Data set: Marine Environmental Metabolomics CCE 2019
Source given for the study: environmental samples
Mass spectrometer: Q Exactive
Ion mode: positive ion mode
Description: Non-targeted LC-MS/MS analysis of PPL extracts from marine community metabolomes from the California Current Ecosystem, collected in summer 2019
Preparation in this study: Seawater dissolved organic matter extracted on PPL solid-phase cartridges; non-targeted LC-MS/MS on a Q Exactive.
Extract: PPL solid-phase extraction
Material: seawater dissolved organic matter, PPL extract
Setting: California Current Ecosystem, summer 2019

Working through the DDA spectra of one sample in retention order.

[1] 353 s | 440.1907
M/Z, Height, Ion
239.1069, 282, C16H15O2+
241.1224, 214, C16H17O2+ (loss of C5H13NO7)
257.1169, 254, 
267.1020, 236, 
271.1335, 197, C17H19O3+ (loss of C4H11NO6)
285.1125, 290, 
299.1285, 380, C18H19O4+ (loss of C3H11NO5)
313.1072, 250, C18H17O5+ (loss of C3H13NO4)
313.1437, 238, C19H21O4+ (loss of C2H9NO5)
317.1390, 309, C18H21O5+ (loss of C3H9NO4)
327.1231, 395, C19H19O5+ (loss of C2H11NO4)
331.1545, 250, C19H23O5+ (loss of C2H7NO4)
341.1388, 230, C20H21O5+ (loss of CH9NO4)
341.1752, 199, 
345.1338, 589, C19H21O6+ (loss of C2H9NO3)
355.1182, 213, C20H19O6+ (loss of CH11NO3)
359.1492, 479, C20H23O6+ (loss of CH7NO3)
359.1869, 209, 
363.1446, 323, C19H23O7+ (loss of C2H7NO2)
373.1275, 475, 
377.1604, 515, C20H25O7+ (loss of CH5NO2)
387.1438, 415, C21H23O7+ (loss of 2 H2O + NH3)
387.1822, 261, 
391.1392, 509, C20H23O8+ (loss of CH7NO)
405.1549, 1000, C21H25O8+ (loss of H2O + NH3)
405.1936, 253, 
408.1698, 250, 
423.1638, 717, 
Call: C21H30NO9+; most likely C21H26O9 as [M+NH4]+. No structure assigned.

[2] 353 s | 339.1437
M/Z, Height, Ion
119.0858, 459, C9H11+
133.1013, 472, C10H13+
145.1014, 498, C11H13+ (loss of C6H10O7)
159.0805, 516, C11H11O+ (loss of C6H12O6)
159.1170, 435, C12H15+ (loss of C5H8O7)
163.0756, 407, C10H11O2+ (loss of C7H12O5)
171.1165, 434, C13H15+ (loss of C4H8O7)
173.0962, 821, 
177.0911, 467, C11H13O2+ (loss of C6H10O5)
187.1120, 592, C13H15O+ (loss of C4H8O6)
191.1066, 504, C12H15O2+ (loss of C5H8O5)
201.0910, 666, C13H13O2+ (loss of C4H10O5)
215.1067, 1000, C14H15O2+ (loss of C3H8O5)
219.1015, 751, C13H15O3+ (loss of C4H8O4)
229.0862, 437, C14H13O3+ (loss of C3H10O4)
233.1171, 913, C14H17O3+ (loss of C3H6O4)
243.1011, 606, 
247.0952, 443, 
247.1325, 429, 
261.1124, 969, C15H17O4+ (loss of C2H6O3)
275.1284, 565, C16H19O4+ (loss of CH2O2 + H2O)
279.1237, 637, C15H19O5+ (loss of C2H4O2)
289.1073, 611, C16H17O5+ (loss of CH6O2)
293.1386, 652, C16H21O5+ (loss of CH2O2)
303.1233, 411, C17H19O5+ (loss of 2 H2O)
307.1199, 519, C16H19O6+ (loss of CH4O)
321.1338, 706, C17H21O6+ (loss of H2O)
339.1449, 573, C17H23O7+ (precursor)
Call: Ion formula C17H23O7+; adduct and structure open.

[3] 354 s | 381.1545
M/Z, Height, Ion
171.1168, 605, C13H15+
173.0965, 576, 
201.0910, 515, C13H13O2+ (loss of C6H12O6)
213.1272, 490, C15H17O+ (loss of C4H8O7)
215.1067, 797, C14H15O2+ (loss of C5H10O6)
229.0859, 503, C14H13O3+ (loss of C5H12O5)
229.1221, 747, C15H17O2+ (loss of C4H8O6)
243.1014, 776, 
257.1171, 974, C16H17O3+ (loss of C3H8O5)
261.1107, 539, 
271.0967, 479, C16H15O4+ (loss of C3H10O4)
271.1333, 496, C17H19O3+ (loss of C2H6O5)
275.1284, 726, C16H19O4+ (loss of C3H6O4)
285.1128, 696, C17H17O4+ (loss of C2H8O4)
289.1083, 549, C16H17O5+ (loss of C3H8O3)
289.1442, 513, C17H21O4+ (loss of C2H4O4)
299.1281, 475, C18H19O4+ (loss of CH6O4)
303.1237, 881, C17H19O5+ (loss of C2H6O3)
317.1392, 743, C18H21O5+ (loss of CH2O2 + H2O)
321.1349, 530, C17H21O6+ (loss of C2H4O2)
331.1180, 562, C18H19O6+ (loss of CH6O2)
335.1497, 510, C18H23O6+ (loss of CH2O2)
345.1329, 498, 
345.1708, 483, 
349.1378, 736, 
363.1447, 827, C19H23O7+ (loss of H2O)
363.1813, 490, 
381.1571, 1000, C19H25O8+ (precursor)
Call: C19H25O8+; most likely C19H24O8 as [M+H]+. No structure assigned.

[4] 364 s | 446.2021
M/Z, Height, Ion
189.0910, 301, C12H13O2+
217.0862, 364, C13H13O3+
219.1010, 321, 
231.1015, 497, C14H15O3+
245.1171, 473, C15H17O3+
259.0965, 456, 
273.1139, 527, 
277.1088, 328, 
287.1295, 354, C17H19O4+ (loss of C3H13NO6)
291.1247, 537, 
301.1091, 630, C17H17O5+ (loss of C3H15NO5)
305.1041, 345, 
305.1406, 470, C17H21O5+ (loss of C3H11NO5)
315.1245, 301, C18H19O5+ (loss of C2H13NO5)
319.1200, 661, C17H19O6+ (loss of C3H13NO4)
333.1356, 633, C18H21O6+ (loss of C2H11NO4)
337.1302, 409, C17H21O7+ (loss of C3H11NO3)
347.1147, 367, C18H19O7+ (loss of C2H13NO3)
351.1087, 376, C17H19O8+ (loss of C3H13NO2)
351.1465, 836, C18H23O7+ (loss of C2H9NO3)
361.1299, 429, C19H21O7+ (loss of CH11NO3)
365.1246, 321, C18H21O8+ (loss of C2H11NO2)
365.1618, 428, C19H25O7+ (loss of CH7NO3)
379.1413, 1000, C19H23O8+ (loss of CH9NO2)
393.1569, 587, C20H25O8+ (loss of 2 H2O + NH3)
397.1549, 574, 
411.1668, 843, C20H27O9+ (loss of H2O + NH3)
446.1960, 360, 
Call: C20H32NO10+; most likely C20H28O10 as [M+NH4]+. No structure assigned.

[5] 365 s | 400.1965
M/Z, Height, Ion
217.0862, 269, C13H13O3+ (loss of C6H17NO5)
217.1219, 258, 
227.1067, 255, 
231.1015, 257, 
245.1173, 345, 
259.1337, 404, C16H19O3+ (loss of C3H11NO5)
273.1129, 294, C16H17O4+ (loss of C3H13NO4)
277.1081, 253, 
277.1442, 255, C16H21O4+ (loss of C3H9NO4)
287.1287, 488, C17H19O4+ (loss of C2H11NO4)
291.1235, 250, C16H19O5+ (loss of C3H11NO3)
301.1439, 287, C18H21O4+ (loss of CH9NO4)
305.1028, 355, C16H17O6+ (loss of C3H13NO2)
305.1390, 576, C17H21O5+ (loss of C2H9NO3)
315.1236, 316, C18H19O5+ (loss of CH11NO3)
319.1549, 561, C18H23O5+ (loss of CH7NO3)
323.1133, 330, C16H19O7+ (loss of C3H11NO)
323.1498, 299, C17H23O6+ (loss of C2H7NO2)
333.1341, 530, C18H21O6+ (loss of CH9NO2)
337.1286, 314, C17H21O7+ (loss of C2H9NO)
337.1654, 451, C18H25O6+ (loss of CH5NO2)
347.1497, 476, C19H23O6+ (loss of 2 H2O + NH3)
351.1073, 309, 
351.1450, 513, C18H23O7+ (loss of CH7NO)
365.1220, 340, 
365.1607, 1000, C19H25O7+ (loss of H2O + NH3)
383.1327, 268, 
383.1717, 493, C19H27O8+ (loss of NH3)
Call: C19H30NO8+; most likely C19H26O8 as [M+NH4]+. No structure assigned.

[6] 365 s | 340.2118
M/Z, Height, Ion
79.0549, 97, C6H7+
80.0502, 176, C5H6N+
81.0705, 85, C6H9+
91.0547, 115, C7H7+
93.0703, 78, C7H9+
105.0703, 96, C8H9+
119.0858, 105, C9H11+
120.0811, 72, C8H10N+
131.0856, 113, C10H11+
133.1013, 80, C10H13+
145.1013, 81, C11H13+ (loss of C7H17NO5)
159.1167, 74, C12H15+ (loss of C6H15NO5)
171.1168, 75, C13H15+ (loss of C5H15NO5)
231.1380, 76, C15H19O2+ (loss of C3H11NO3)
245.1170, 72, 
259.1329, 122, C16H19O3+ (loss of C2H11NO2)
263.1282, 74, C15H19O4+ (loss of C3H11NO)
277.1435, 124, C16H21O4+ (loss of C2H9NO)
280.1189, 82, 
286.1799, 143, 
287.1279, 75, 
294.2057, 73, 
304.1909, 230, C18H26NO3+ (loss of 2 H2O)
305.1382, 242, 
308.1130, 113, 
322.2013, 1000, C18H28NO4+ (loss of H2O)
323.1487, 282, 
340.2156, 96, C18H30NO5+ (precursor)
Call: Ion formula C18H30NO5+; adduct and structure open.

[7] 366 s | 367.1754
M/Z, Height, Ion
157.1012, 637, C12H13+
159.0805, 530, C11H11O+
173.0963, 639, 
187.1119, 618, C13H15O+ (loss of C6H12O6)
201.0911, 874, C13H13O2+ (loss of C6H14O5)
201.1277, 531, C14H17O+ (loss of C5H10O6)
203.1068, 570, C13H15O2+ (loss of C6H12O5)
215.1068, 771, C14H15O2+ (loss of C5H12O5)
229.0864, 872, 
229.1222, 762, C15H17O2+ (loss of C4H10O5)
243.1016, 823, 
243.1379, 726, C16H19O2+ (loss of C3H8O5)
247.0956, 619, 
257.1176, 606, C16H17O3+ (loss of C3H10O4)
257.1534, 522, 
261.1120, 752, C15H17O4+ (loss of C4H10O3)
271.1330, 729, C17H19O3+ (loss of C2H8O4)
275.0922, 553, 
289.1074, 1000, C16H17O5+ (loss of C3H10O2)
289.1434, 903, C17H21O4+ (loss of C2H6O3)
303.1233, 535, C17H19O5+ (loss of C2H8O2)
303.1593, 875, C18H23O4+ (loss of CH2O2 + H2O)
307.1179, 601, C16H19O6+ (loss of C3H8O)
317.1390, 512, C18H21O5+ (loss of CH6O2)
331.1544, 711, C19H23O5+ (loss of 2 H2O)
349.1656, 829, C19H25O6+ (loss of H2O)
350.1641, 553, 
367.1778, 676, C19H27O7+ (precursor)
Call: C19H27O7+; most likely C19H26O7 as [M+H]+. No structure assigned.

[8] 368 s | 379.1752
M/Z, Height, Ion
157.1012, 506, C12H13+
171.1169, 451, C13H15+
173.0963, 396, 
185.0961, 403, C13H13O+ (loss of C7H14O6)
213.0911, 406, C14H13O2+ (loss of C6H14O5)
213.1270, 480, 
227.1066, 502, C15H15O2+ (loss of C5H12O5)
229.1223, 409, C15H17O2+ (loss of C5H10O5)
241.1224, 551, C16H17O2+ (loss of C4H10O5)
255.1015, 429, 
255.1381, 610, C17H19O2+ (loss of C3H8O5)
259.0965, 397, C15H15O4+ (loss of C5H12O3)
269.1178, 481, C17H17O3+ (loss of C3H10O4)
273.1132, 509, C16H17O4+ (loss of C4H10O3)
273.1490, 478, C17H21O3+ (loss of C3H6O4)
283.1332, 562, C18H19O3+ (loss of C2H8O4)
287.1287, 467, C17H19O4+ (loss of C3H8O3)
297.1487, 400, C19H21O3+ (loss of CH6O4)
301.1075, 495, C17H17O5+ (loss of C3H10O2)
301.1438, 646, C18H21O4+ (loss of C2H6O3)
315.1596, 773, C19H23O4+ (loss of CH2O2 + H2O)
319.1184, 427, C17H19O6+ (loss of C3H8O)
319.1557, 406, C18H23O5+ (loss of C2H4O2)
333.1702, 457, C19H25O5+ (loss of CH2O2)
343.1548, 615, C20H23O5+ (loss of 2 H2O)
347.1132, 440, 
361.1659, 823, C20H25O6+ (loss of H2O)
379.1784, 1000, C20H27O7+ (precursor)
Call: Ion formula C20H27O7+; adduct and structure open.

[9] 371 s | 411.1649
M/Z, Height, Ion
157.1013, 577, C12H13+
173.0962, 611, 
185.0963, 517, C13H13O+
199.1119, 567, C14H15O+
203.1067, 524, C13H15O2+
211.1123, 519, C15H15O+
213.0912, 634, C14H13O2+ (loss of C6H14O7)
227.1068, 884, C15H15O2+ (loss of C5H12O7)
229.1223, 530, C15H17O2+ (loss of C5H10O7)
231.1013, 640, 
241.1222, 646, C16H17O2+ (loss of C4H10O7)
245.1171, 796, C15H17O3+ (loss of C5H10O6)
255.1021, 718, 
259.0968, 572, C15H15O4+ (loss of C5H12O5)
273.1127, 896, C16H17O4+ (loss of C4H10O5)
287.1284, 778, C17H19O4+ (loss of C3H8O5)
291.1230, 545, C16H19O5+ (loss of C4H8O4)
301.1077, 684, C17H17O5+ (loss of C3H10O4)
301.1438, 584, C18H21O4+ (loss of C2H6O5)
305.1389, 517, C17H21O5+ (loss of C3H6O4)
315.1228, 817, C18H19O5+ (loss of C2H8O4)
319.1198, 540, C17H19O6+ (loss of C3H8O3)
333.1340, 1000, C18H21O6+ (loss of C2H6O3)
361.1277, 610, 
379.1402, 692, C19H23O8+ (loss of CH4O)
393.1504, 571, 
394.1488, 619, 
411.1670, 938, C20H27O9+ (precursor)
Call: C20H27O9+; most likely C20H26O9 as [M+H]+. No structure assigned.

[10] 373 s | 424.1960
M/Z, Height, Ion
215.1073, 168, C14H15O2+
218.0810, 198, C12H12NO3+
227.1065, 184, C15H15O2+ (loss of C6H15NO6)
241.1230, 195, C16H17O2+ (loss of C5H13NO6)
255.1379, 240, C17H19O2+ (loss of C4H11NO6)
269.1177, 201, 
283.1331, 292, C18H19O3+ (loss of C3H11NO5)
285.1492, 177, C18H21O3+ (loss of C3H9NO5)
297.1490, 181, C19H21O3+ (loss of C2H9NO5)
301.1439, 229, C18H21O4+ (loss of C3H9NO4)
311.1283, 309, C19H19O4+ (loss of C2H11NO4)
315.1228, 176, C18H19O5+ (loss of C3H11NO3)
315.1600, 216, C19H23O4+ (loss of C2H7NO4)
325.1441, 195, C20H21O4+ (loss of CH9NO4)
329.1388, 450, C19H21O5+ (loss of C2H9NO3)
343.1542, 467, C20H23O5+ (loss of CH7NO3)
347.1499, 231, C19H23O6+ (loss of C2H7NO2)
357.1339, 292, C20H21O6+ (loss of CH9NO2)
361.1653, 438, C20H25O6+ (loss of CH5NO2)
371.1492, 343, C21H23O6+ (loss of 2 H2O + NH3)
371.1870, 215, 
375.1449, 441, C20H23O7+ (loss of CH7NO)
389.1601, 1000, C21H25O7+ (loss of H2O + NH3)
389.1979, 207, 
392.1292, 230, 
392.1785, 161, 
406.1942, 159, 
407.1708, 841, C21H27O8+ (loss of NH3)
Call: C21H30NO8+; most likely C21H26O8 as [M+NH4]+. No structure assigned.

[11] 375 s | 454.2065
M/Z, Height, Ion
241.1227, 290, C16H17O2+
243.1378, 302, C16H19O2+
253.1229, 375, 
255.1386, 263, C17H19O2+ (loss of C5H13NO7)
269.1171, 271, 
281.1175, 337, 
285.1123, 294, 
299.1282, 412, 
313.1436, 530, C19H21O4+ (loss of C3H11NO5)
317.1388, 307, C18H21O5+ (loss of C4H11NO4)
327.1227, 429, C19H19O5+ (loss of C3H13NO4)
331.1540, 311, C19H23O5+ (loss of C3H9NO4)
341.1380, 552, 
345.1337, 343, C19H21O6+ (loss of C3H11NO3)
355.1537, 358, 
359.1115, 373, 
359.1492, 682, C20H23O6+ (loss of C2H9NO3)
369.1324, 290, 
373.1266, 299, 
373.1647, 617, C21H25O6+ (loss of CH7NO3)
377.1629, 399, 
387.1451, 703, C21H23O7+ (loss of CH9NO2)
391.1786, 454, 
401.1570, 617, 
405.1161, 325, 
405.1599, 603, 
419.1701, 1000, C22H27O8+ (loss of H2O + NH3)
437.1850, 823, 
Call: C22H32NO9+; most likely C22H28O9 as [M+NH4]+. No structure assigned.

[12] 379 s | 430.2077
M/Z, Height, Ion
229.1221, 490, C15H17O2+
243.1021, 504, 
257.1178, 611, 
261.1127, 495, 
275.0920, 608, 
275.1281, 581, 
285.1124, 549, C17H17O4+ (loss of C3H15NO5)
289.1078, 603, 
289.1435, 522, C17H21O4+ (loss of C3H11NO5)
303.0866, 480, 
303.1229, 774, C17H19O5+ (loss of C3H13NO4)
317.1387, 905, C18H21O5+ (loss of C2H11NO4)
321.0971, 505, 
321.1335, 603, C17H21O6+ (loss of C3H11NO3)
335.1124, 824, C17H19O7+ (loss of C3H13NO2)
335.1495, 1000, C18H23O6+ (loss of C2H9NO3)
345.1338, 622, C19H21O6+ (loss of CH11NO3)
349.1284, 490, C18H21O7+ (loss of C2H11NO2)
349.1651, 521, C19H25O6+ (loss of CH7NO3)
353.1227, 505, 
353.1602, 643, C18H25O7+ (loss of C2H7NO2)
363.1062, 566, 
363.1443, 997, C19H23O7+ (loss of CH9NO2)
377.1597, 768, C20H25O7+ (loss of 2 H2O + NH3)
381.1168, 681, 
381.1553, 912, C19H25O8+ (loss of CH7NO)
395.1321, 719, 
395.1711, 848, C20H27O8+ (loss of H2O + NH3)
Call: C20H32NO9+; most likely C20H28O9 as [M+NH4]+. No structure assigned.

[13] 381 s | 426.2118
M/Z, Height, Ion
271.0965, 336, 
271.1330, 345, 
285.1123, 343, 
285.1484, 499, C18H21O3+ (loss of C3H11NO5)
299.1280, 342, C18H19O4+ (loss of C3H13NO4)
303.1225, 386, 
313.1068, 350, 
313.1435, 574, C19H21O4+ (loss of C2H11NO4)
317.1382, 359, C18H21O5+ (loss of C3H11NO3)
327.1591, 328, C20H23O4+ (loss of CH9NO4)
331.1172, 550, 
331.1544, 617, C19H23O5+ (loss of C2H9NO3)
345.1329, 391, 
345.1700, 723, C20H25O5+ (loss of CH7NO3)
349.1278, 516, 
359.1114, 391, 
359.1492, 545, C20H23O6+ (loss of CH9NO2)
363.1433, 500, 
363.1811, 379, C20H27O6+ (loss of CH5NO2)
373.1644, 646, C21H25O6+ (loss of 2 H2O + NH3)
377.1223, 494, 
377.1607, 536, C20H25O7+ (loss of CH7NO)
391.1371, 680, 
391.1758, 1000, C21H27O7+ (loss of H2O + NH3)
394.1484, 352, 
408.2296, 354, 
409.1471, 586, 
409.1858, 686, C21H29O8+ (loss of NH3)
Call: C21H32NO8+; most likely C21H28O8 as [M+NH4]+. No structure assigned.

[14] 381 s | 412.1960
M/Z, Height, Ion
211.1120, 183, C15H15O+
215.1072, 198, C14H15O2+ (loss of C6H15NO6)
229.1223, 284, C15H17O2+ (loss of C5H13NO6)
243.1017, 201, 
243.1376, 219, 
253.1222, 166, C17H17O2+ (loss of C3H13NO6)
257.1173, 292, 
271.1333, 462, C17H19O3+ (loss of C3H11NO5)
275.1279, 219, C16H19O4+ (loss of C4H11NO4)
285.1126, 212, C17H17O4+ (loss of C3H13NO4)
285.1489, 199, C18H21O3+ (loss of C2H9NO5)
289.1437, 293, C17H21O4+ (loss of C3H9NO4)
299.1280, 401, C18H19O4+ (loss of C2H11NO4)
303.1228, 220, C17H19O5+ (loss of C3H11NO3)
303.1593, 263, C18H23O4+ (loss of C2H7NO4)
313.1439, 211, C19H21O4+ (loss of CH9NO4)
317.1388, 621, C18H21O5+ (loss of C2H9NO3)
327.1232, 203, C19H19O5+ (loss of CH11NO3)
331.1544, 536, C19H23O5+ (loss of CH7NO3)
335.1123, 166, C17H19O7+ (loss of C3H11NO)
335.1495, 304, C18H23O6+ (loss of C2H7NO2)
345.1335, 423, C19H21O6+ (loss of CH9NO2)
349.1652, 414, C19H25O6+ (loss of CH5NO2)
359.1488, 413, C20H23O6+ (loss of 2 H2O + NH3)
363.1062, 172, 
363.1447, 502, C19H23O7+ (loss of CH7NO)
377.1599, 1000, C20H25O7+ (loss of H2O + NH3)
395.1707, 638, C20H27O8+ (loss of NH3)
Call: C20H30NO8+; most likely C20H26O8 as [M+NH4]+. No structure assigned.

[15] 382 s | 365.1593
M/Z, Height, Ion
145.1011, 475, C11H13+
157.1013, 562, C12H13+
171.1170, 634, C13H15+ (loss of C6H10O7)
173.0963, 556, 
199.1118, 649, C14H15O+ (loss of C5H10O6)
203.1066, 549, C13H15O2+ (loss of C6H10O5)
213.1270, 603, 
217.1223, 576, C14H17O2+ (loss of C5H8O5)
227.1065, 614, C15H15O2+ (loss of C4H10O5)
231.1012, 509, 
241.1223, 817, C16H17O2+ (loss of C3H8O5)
245.1170, 727, 
259.1328, 747, C16H19O3+ (loss of C3H6O4)
269.1177, 689, C17H17O3+ (loss of C2H8O4)
273.1133, 523, C16H17O4+ (loss of C3H8O3)
273.1488, 557, C17H21O3+ (loss of C2H4O4)
287.1283, 1000, C17H19O4+ (loss of C2H6O3)
301.1439, 846, C18H21O4+ (loss of CH2O2 + H2O)
301.1798, 506, 
305.1402, 691, C17H21O5+ (loss of C2H4O2)
315.1235, 508, C18H19O5+ (loss of CH6O2)
319.1544, 791, C18H23O5+ (loss of CH2O2)
329.1382, 629, C19H21O5+ (loss of 2 H2O)
329.1755, 507, 
333.1373, 609, 
347.1494, 938, C19H23O6+ (loss of H2O)
347.1866, 647, 
365.1608, 930, C19H25O7+ (precursor)
Call: Ion formula C19H25O7+; adduct and structure open.

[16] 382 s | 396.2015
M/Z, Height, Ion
213.0919, 197, C14H13O2+ (loss of C6H17NO5)
229.1223, 196, C15H17O2+ (loss of C5H13NO5)
241.1226, 201, 
255.1381, 327, C17H19O2+ (loss of C3H11NO5)
273.1125, 271, 
273.1487, 268, C17H21O3+ (loss of C3H9NO4)
283.1331, 310, C18H19O3+ (loss of C2H11NO4)
287.1280, 262, C17H19O4+ (loss of C3H11NO3)
297.1485, 260, C19H21O3+ (loss of CH9NO4)
301.1074, 346, C17H17O5+ (loss of C3H13NO2)
301.1438, 455, C18H21O4+ (loss of C2H9NO3)
315.1231, 210, C18H19O5+ (loss of C2H11NO2)
315.1595, 547, C19H23O4+ (loss of CH7NO3)
318.1371, 184, 
319.1177, 222, C17H19O6+ (loss of C3H11NO)
319.1545, 290, C18H23O5+ (loss of C2H7NO2)
329.1013, 196, 
329.1391, 357, C19H21O5+ (loss of CH9NO2)
333.1333, 301, C18H21O6+ (loss of C2H9NO)
333.1700, 524, C19H25O5+ (loss of CH5NO2)
343.1544, 502, C20H23O5+ (loss of 2 H2O + NH3)
347.1125, 378, 
347.1499, 273, C19H23O6+ (loss of CH7NO)
361.1274, 428, 
361.1650, 1000, C20H25O6+ (loss of H2O + NH3)
364.1377, 261, 
379.1376, 508, 
379.1760, 883, C20H27O7+ (loss of NH3)
Call: C20H30NO7+; most likely C20H26O7 as [M+NH4]+. No structure assigned.

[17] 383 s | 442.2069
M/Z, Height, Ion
227.1069, 330, C15H15O2+
241.1229, 314, C16H17O2+
245.1170, 318, 
255.1021, 278, 
259.0968, 340, 
269.1175, 404, 
273.1127, 354, 
283.1331, 312, C18H19O3+ (loss of C3H13NO6)
287.1281, 536, 
297.1128, 338, C18H17O4+ (loss of C3H15NO5)
301.1076, 288, 
301.1439, 493, C18H21O4+ (loss of C3H11NO5)
315.1230, 456, C18H19O5+ (loss of C3H13NO4)
319.1178, 273, 
329.1388, 734, C19H21O5+ (loss of C2H11NO4)
333.1340, 398, C18H21O6+ (loss of C3H11NO3)
347.1122, 407, 
347.1495, 732, C19H23O6+ (loss of C2H9NO3)
357.1336, 398, C20H21O6+ (loss of CH11NO3)
361.1651, 419, C20H25O6+ (loss of CH7NO3)
365.1608, 405, C19H25O7+ (loss of C2H7NO2)
375.1443, 786, C20H23O7+ (loss of CH9NO2)
379.1762, 509, C20H27O7+ (loss of CH5NO2)
389.1598, 443, C21H25O7+ (loss of 2 H2O + NH3)
393.1165, 369, 
393.1552, 646, C20H25O8+ (loss of CH7NO)
407.1706, 1000, C21H27O8+ (loss of H2O + NH3)
425.1883, 459, 
Call: C21H32NO9+; most likely C21H28O9 as [M+NH4]+. No structure assigned.

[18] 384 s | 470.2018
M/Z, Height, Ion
227.1069, 348, C15H15O2+
255.1023, 348, C16H15O3+
269.1175, 482, 
283.1334, 347, 
287.1281, 378, C17H19O4+ (loss of C5H13NO6)
297.1127, 390, 
301.1441, 361, C18H21O4+ (loss of C4H11NO6)
311.1281, 345, C19H19O4+ (loss of C3H13NO6)
315.1234, 588, 
329.1389, 591, C19H21O5+ (loss of C3H11NO5)
343.1178, 530, C19H19O6+ (loss of C3H13NO4)
343.1547, 368, C20H23O5+ (loss of C2H9NO5)
347.1492, 359, C19H23O6+ (loss of C3H9NO4)
357.1335, 680, C20H21O6+ (loss of C2H11NO4)
357.1706, 330, C21H25O5+ (loss of CH7NO5)
361.1284, 407, C19H21O7+ (loss of C3H11NO3)
375.1441, 1000, C20H23O7+ (loss of C2H9NO3)
385.1231, 370, 
389.1595, 557, C21H25O7+ (loss of CH7NO3)
393.1547, 475, C20H25O8+ (loss of C2H7NO2)
403.1355, 894, 
407.1700, 425, C21H27O8+ (loss of CH5NO2)
417.1426, 374, 
417.2011, 411, C19H31NO9+•
421.1459, 766, 
435.1583, 848, 
435.2083, 332, 
453.1749, 491, 
Call: Ion formula C22H32NO10+; adduct and structure open.

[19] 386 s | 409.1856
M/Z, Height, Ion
157.1015, 839, C12H13+
183.1170, 639, C14H15+
187.1118, 614, C13H15O+
201.0914, 648, C13H13O2+
215.1069, 716, C14H15O2+ (loss of C7H14O6)
225.1276, 629, C16H17O+ (loss of C5H12O7)
227.1072, 606, C15H15O2+ (loss of C6H14O6)
229.1219, 736, 
243.1012, 715, 
243.1379, 791, C16H19O2+ (loss of C5H10O6)
257.1171, 828, C16H17O3+ (loss of C5H12O5)
271.0973, 852, 
271.1332, 935, C17H19O3+ (loss of C4H10O5)
285.1125, 827, 
285.1488, 927, C18H21O3+ (loss of C3H8O5)
289.1080, 628, C16H17O5+ (loss of C5H12O3)
299.1279, 696, C18H19O4+ (loss of C3H10O4)
303.1238, 726, C17H19O5+ (loss of C4H10O3)
313.1436, 1000, C19H21O4+ (loss of C2H8O4)
317.1390, 746, C18H21O5+ (loss of C3H8O3)
331.1177, 833, C18H19O6+ (loss of C3H10O2)
331.1548, 907, C19H23O5+ (loss of C2H6O3)
345.1707, 743, C20H25O5+ (loss of CH2O2 + H2O)
359.1504, 927, C20H23O6+ (loss of CH6O2)
373.1649, 794, C21H25O6+ (loss of 2 H2O)
377.1169, 655, 
377.1685, 682, 
391.1785, 856, 
Call: C21H29O8+; most likely C21H28O8 as [M+H]+. No structure assigned.

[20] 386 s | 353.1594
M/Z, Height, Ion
145.1011, 467, C11H13+
159.0804, 474, C11H11O+ (loss of C7H14O6)
159.1171, 403, C12H15+ (loss of C6H10O7)
173.0961, 565, 
187.1116, 611, C13H15O+ (loss of C5H10O6)
189.0911, 406, C12H13O2+ (loss of C6H12O5)
201.0913, 480, C13H13O2+ (loss of C5H12O5)
201.1275, 415, C14H17O+ (loss of C4H8O6)
205.1220, 417, 
215.1065, 851, C14H15O2+ (loss of C4H10O5)
219.1017, 464, C13H15O3+ (loss of C5H10O4)
229.1223, 820, C15H17O2+ (loss of C3H8O5)
233.1168, 551, 
243.0998, 516, 
243.1370, 392, 
247.0961, 397, 
247.1329, 716, C15H19O3+ (loss of C3H6O4)
257.1169, 613, 
261.1114, 512, 
275.1281, 1000, C16H19O4+ (loss of C2H6O3)
289.1436, 582, C17H21O4+ (loss of CH2O2 + H2O)
293.1390, 495, C16H21O5+ (loss of C2H4O2)
303.1230, 600, C17H19O5+ (loss of CH6O2)
307.1542, 557, C17H23O5+ (loss of CH2O2)
317.1388, 367, C18H21O5+ (loss of 2 H2O)
321.1358, 509, 
335.1489, 666, C18H23O6+ (loss of H2O)
353.1580, 450, C18H25O7+ (precursor)
Call: Ion formula C18H25O7+; adduct and structure open.
